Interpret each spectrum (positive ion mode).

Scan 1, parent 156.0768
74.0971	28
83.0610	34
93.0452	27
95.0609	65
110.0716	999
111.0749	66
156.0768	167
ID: Level 2: histidine | C6H9N3O2 | [M+H]+ | NC(Cc1cnc[nH]1)C(=O)O. (Carboxylic acids and derivatives). Observed at 0.2 min.
Assigned peaks: 156.0768 = precursor | 110.0716 = C5H8N3+ histidine immonium | 95.0609 = C5H7N2+ loss of CH3NO2 | 93.0452 = C5H5N2+ loss of CH5NO2 | 83.0610 = C4H7N2+ from *Cc1cnc[nH]1

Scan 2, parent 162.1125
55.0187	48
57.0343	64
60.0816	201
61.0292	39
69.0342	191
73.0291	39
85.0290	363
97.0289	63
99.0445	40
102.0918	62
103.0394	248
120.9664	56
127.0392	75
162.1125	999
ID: Ion formula C7H16NO3+; adduct and structure open. Observed at 0.3 min.
Assigned peaks: 162.1125 = precursor | 103.0394 = C4H7O3+ loss of C3H9N | 102.0918 = C5H12NO+ loss of C2H4O2 | 99.0445 = C5H7O2+ loss of C2H9NO | 85.0290 = C4H5O2+ loss of C3H11NO | 73.0291 = C3H5O2+ loss of C4H11NO | 69.0342 = C4H5O+ loss of C3H11NO2 | 61.0292 = C2H5O2+ | 60.0816 = C3H10N+ | 57.0343 = C3H5O+ | 55.0187 = C3H3O+

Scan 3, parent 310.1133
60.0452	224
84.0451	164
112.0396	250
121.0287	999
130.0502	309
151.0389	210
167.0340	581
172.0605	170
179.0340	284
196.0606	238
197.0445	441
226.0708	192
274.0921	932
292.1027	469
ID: [M+H]+ of N-acetylneuraminate (C11H19NO9); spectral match. CC(=O)NC1C(O)CC(O)(C(=O)O)OC1C(O)C(O)CO The isomer Aceneuramic acid (CC(=O)NC(C(O)CC(=O)C(=O)O)C(O)C(O)C(O)CO) fits about as well. Belongs to Organic oxygen compounds > Organooxygen compounds. Observed at 0.3 min.
Assigned peaks: 292.1027 = C11H18NO8+ loss of H2O | 274.0921 = C11H16NO7+ loss of 2 H2O | 197.0445 = C9H9O5+ | 196.0606 = C9H10NO4+ | 179.0340 = C9H7O4+ | 172.0605 = C7H10NO4+ | 167.0340 = C8H7O4+ | 151.0389 = C8H7O3+ | 130.0502 = C5H8NO3+ | 121.0287 = C7H5O2+ | 112.0396 = C5H6NO2+ | 84.0451 = C4H6NO+ | 60.0452 = C2H6NO+

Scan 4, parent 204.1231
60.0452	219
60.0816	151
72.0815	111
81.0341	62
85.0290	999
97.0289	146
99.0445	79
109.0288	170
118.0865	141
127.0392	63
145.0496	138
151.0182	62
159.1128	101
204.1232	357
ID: Ion formula C9H18NO4+; adduct and structure open. Observed at 0.3 min.
Assigned peaks: 204.1232 = precursor | 145.0496 = C6H9O4+ loss of C3H9N | 127.0392 = C6H7O3+ loss of C3H11NO | 118.0865 = C5H12NO2+ loss of C4H6O2 | 109.0288 = C6H5O2+ loss of C3H13NO2 | 99.0445 = C5H7O2+ | 97.0289 = C5H5O2+ | 85.0290 = C4H5O2+ | 81.0341 = C5H5O+ | 72.0815 = C4H10N+ | 60.0816 = C3H10N+ | 60.0452 = C2H6NO+

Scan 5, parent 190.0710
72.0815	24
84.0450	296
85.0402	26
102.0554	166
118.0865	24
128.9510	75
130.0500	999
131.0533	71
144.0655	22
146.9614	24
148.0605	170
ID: Level 2: N-acetyl-dl-glutamic acid | C7H11NO5 | [M+H]+ | CC(=O)NC(CCC(=O)O)C(=O)O. (Carboxylic acids and derivatives). Observed at 0.3 min.
Assigned peaks: 148.0605 = C5H10NO4+ loss of C2H2O | 144.0655 = C6H10NO3+ loss of CH2O2 | 130.0500 = C5H8NO3+ from *CC(NC(C)=O)C(=O)O | 102.0554 = C4H8NO2+ loss of C3H4O3 | 84.0450 = C4H6NO+

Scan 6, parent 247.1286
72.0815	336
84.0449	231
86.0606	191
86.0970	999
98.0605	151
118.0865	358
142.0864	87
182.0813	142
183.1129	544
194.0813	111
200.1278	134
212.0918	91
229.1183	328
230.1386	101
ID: C10H19N2O5+; most likely C10H18N2O5 as [M+H]+. No structure assigned. Class: Carboxylic acids and derivatives. Observed at 0.4 min.
Assigned peaks: 229.1183 = C10H17N2O4+ loss of H2O | 212.0918 = C10H14NO4+ loss of H2O + NH3 | 194.0813 = C10H12NO3+ loss of 2 H2O + NH3 | 183.1129 = C9H15N2O2+ loss of CH2O2 + H2O | 182.0813 = C9H12NO3+ loss of CH7NO2 | 142.0864 = C7H12NO2+ | 118.0865 = C5H12NO2+ | 98.0605 = C5H8NO+ | 86.0970 = C5H12N+ | 86.0606 = C4H8NO+ | 84.0449 = C4H6NO+ | 72.0815 = C4H10N+
Candidates for C10H18N2O5 [M+H]+, with the chance of each: H-glu-val-oh, CC(C)C(NC(=O)C(N)CCC(=O)O)C(=O)O: 0.49 | gamma-glutamylvaline, CC(C)C(NC(=O)CCC(N)C(=O)O)C(=O)O: 0.09 | none of these: 0.42

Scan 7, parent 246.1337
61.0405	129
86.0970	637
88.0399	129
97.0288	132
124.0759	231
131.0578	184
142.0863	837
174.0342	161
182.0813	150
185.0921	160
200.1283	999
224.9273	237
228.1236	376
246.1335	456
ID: Ion formula C11H20NO5+; adduct and structure open. Class: Carboxylic acids and derivatives. Observed at 0.4 min.
Assigned peaks: 246.1335 = precursor | 228.1236 = C11H18NO4+ loss of H2O | 200.1283 = C10H18NO3+ loss of CH2O2 | 182.0813 = C9H12NO3+ loss of C2H8O2 | 142.0863 = C7H12NO2+ | 124.0759 = C7H10NO+ | 97.0288 = C5H5O2+ | 88.0399 = C3H6NO2+ | 86.0970 = C5H12N+

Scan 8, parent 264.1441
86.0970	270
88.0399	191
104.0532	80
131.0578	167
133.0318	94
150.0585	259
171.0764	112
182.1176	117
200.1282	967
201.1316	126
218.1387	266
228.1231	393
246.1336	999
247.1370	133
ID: C11H22NO6+; most likely C11H21NO6 as [M+H]+. No structure assigned. Class: Carboxylic acids and derivatives. Observed at 0.4 min.
Assigned peaks: 246.1336 = C11H20NO5+ loss of H2O | 228.1231 = C11H18NO4+ loss of 2 H2O | 218.1387 = C10H20NO4+ loss of CH2O2 | 200.1282 = C10H18NO3+ loss of CH2O2 + H2O | 182.1176 = C10H16NO2+ loss of CH6O4 | 88.0399 = C3H6NO2+ | 86.0970 = C5H12N+
Candidates for C11H21NO6 [M+H]+, with the chance of each: CC(C)CC(NCC(=O)C(O)C(O)CO)C(=O)O: 0.19 | CC(C)CC(NCC1(O)OCC(O)C1O)C(=O)O (in silico): 0.06 | none of these: 0.75

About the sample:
Organism: Homo sapiens
Instrument: Q Exactive
Study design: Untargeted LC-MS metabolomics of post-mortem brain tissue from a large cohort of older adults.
Run details: material: brain tissue
Title: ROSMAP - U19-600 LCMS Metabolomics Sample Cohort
